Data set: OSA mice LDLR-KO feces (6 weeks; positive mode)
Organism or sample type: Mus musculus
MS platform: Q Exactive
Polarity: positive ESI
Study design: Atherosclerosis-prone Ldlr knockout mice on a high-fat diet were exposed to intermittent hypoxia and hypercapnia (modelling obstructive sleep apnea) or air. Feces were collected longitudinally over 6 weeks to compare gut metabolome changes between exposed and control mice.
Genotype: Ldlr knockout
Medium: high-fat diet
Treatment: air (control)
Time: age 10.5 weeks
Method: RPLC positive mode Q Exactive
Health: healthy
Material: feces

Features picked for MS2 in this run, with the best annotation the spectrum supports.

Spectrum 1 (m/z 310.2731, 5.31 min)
1. 250.2527,100 = C17H32N+ (C2H4O2 lost)
2. 251.2566,21
3. 238.2527,10 = C16H32N+ (C3H4O2 lost)
4. 95.0855,10 = C7H11+
5. 81.0701,9 = C6H9+
6. 69.0702,9 = C5H9+
7. 121.1014,8 = C9H13+
8. 97.1012,7 = C7H13+
9. 83.0856,7 = C6H11+
10. 60.0449,7 = C2H6NO+
11. 292.2682,6
12. 109.1013,6 = C8H13+
13. 67.0546,6 = C5H7+
14. 93.0699,6 = C7H9+
15. 82.0654,6 = C5H8N+
16. 79.0544,6 = C6H7+
17. 135.1170,5 = C10H15+
18. 107.0856,5 = C8H11+
Interpretation: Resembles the [M+H-H2O]+ spectrum of Cer 20:1;O2 (m/z 324.2897); the precursor differs by -CH2. That gives C19H36NO2+. The formula is firmer than the structure.

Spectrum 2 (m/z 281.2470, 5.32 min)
1. 97.1012,100 = C7H13+
2. 69.0702,100 = C5H9+
3. 83.0856,94 = C6H11+
4. 81.0700,60 = C6H9+
5. 95.0855,58 = C7H11+
6. 111.1169,45 = C8H15+
7. 109.1013,41 = C8H13+
8. 245.2261,40 = C18H29+ (2 H2O lost)
9. 55.0547,34 = C4H7+
10. 57.0703,31 = C4H9+
11. 133.1013,31 = C10H13+
12. 263.2365,30 = C18H31O+ (H2O lost)
13. 121.1013,29 = C9H13+
14. 147.1170,26 = C11H15+
15. 67.0546,25 = C5H7+
16. 107.0855,24 = C8H11+
17. 135.1170,24 = C10H15+
18. 119.0857,24 = C9H11+
Interpretation: The ion is C18H33O2+. Class: Fatty Acyls.

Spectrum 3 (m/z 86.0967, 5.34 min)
1. 86.0965,100 = C5H12N+ (precursor)
2. 69.0702,51 = C5H9+ (NH3 lost)
3. 59.0608,25
4. 70.0654,20 = C4H8N+ (CH4 lost)
5. 60.0451,10
6. 69.0342,5
7. 68.0250,4
8. 58.0659,3 = C3H8N+ (C2H4 lost)
9. 57.0579,3
10. 62.0413,2
11. 53.0032,2
Interpretation: Ion C5H12N+, likely [M+H]+ of C5H11N; structure open.
Possible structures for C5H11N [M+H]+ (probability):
- Cyclopentylamine, NC1CCCC1 (38%)
- Piperidine, C1CCNCC1 (11%)
- other (51%)

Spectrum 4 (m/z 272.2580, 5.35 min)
1. 62.0604,100 = C2H8NO+
2. 95.0854,26 = C7H11+
3. 109.1013,22 = C8H13+
4. 81.0700,22 = C6H9+
5. 57.0704,17 = C4H9+
6. 272.2586,17 = C16H34NO2+ (precursor)
7. 69.0703,16 = C5H9+
8. 255.2334,12 = C16H31O2+ (NH3 lost)
9. 255.2090,12
10. 147.1170,12 = C11H15+
11. 123.1169,11 = C9H15+
12. 97.1013,10 = C7H13+
13. 71.0858,10 = C5H11+
14. 161.1326,10
15. 121.1012,9 = C9H13+
16. 83.0855,9 = C6H11+
17. 67.0545,9 = C5H7+
18. 107.0854,9 = C8H11+
Interpretation: [M+H]+ of NAE 14:0, C16H33NO2 (rule-based lipid annotation). The spectrum gives chain length, not branching or attachment site.

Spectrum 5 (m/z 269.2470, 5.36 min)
1. 57.0703,100 = C4H9+
2. 69.0702,84 = C5H9+
3. 71.0858,76 = C5H11+
4. 83.0856,76 = C6H11+
5. 95.0855,69 = C7H11+
6. 81.0700,65 = C6H9+
7. 97.1012,63 = C7H13+
8. 135.1170,56 = C10H15+
9. 121.1012,49 = C9H13+
10. 233.2262,49 = C17H29+ (2 H2O lost)
11. 109.1012,49 = C8H13+
12. 85.1012,49 = C6H13+
13. 149.1325,46
14. 107.0855,36 = C8H11+
15. 123.1169,31 = C9H15+
16. 93.0699,30 = C7H9+
17. 55.0547,29 = C4H7+
18. 163.1479,29
Interpretation: The ion is C17H33O2+.
Possible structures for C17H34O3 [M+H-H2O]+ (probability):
- methyl 7-hydroxyhexadecanoate, CCCCCCCCCC(O)CCCCCC(=O)OC (7%)
- methyl 10-hydroxyhexadecanoate, CCCCCCC(O)CCCCCCCCC(=O)OC (7%)
- methyl 8-hydroxyhexadecanoate, CCCCCCCCC(O)CCCCCCC(=O)OC (6%)
- methyl 6-hydroxyhexadecanoate, CCCCCCCCCCC(O)CCCCC(=O)OC (5%)
- methyl 9-hydroxyhexadecanoate, CCCCCCCC(O)CCCCCCCC(=O)OC (3%)
- other (72%)
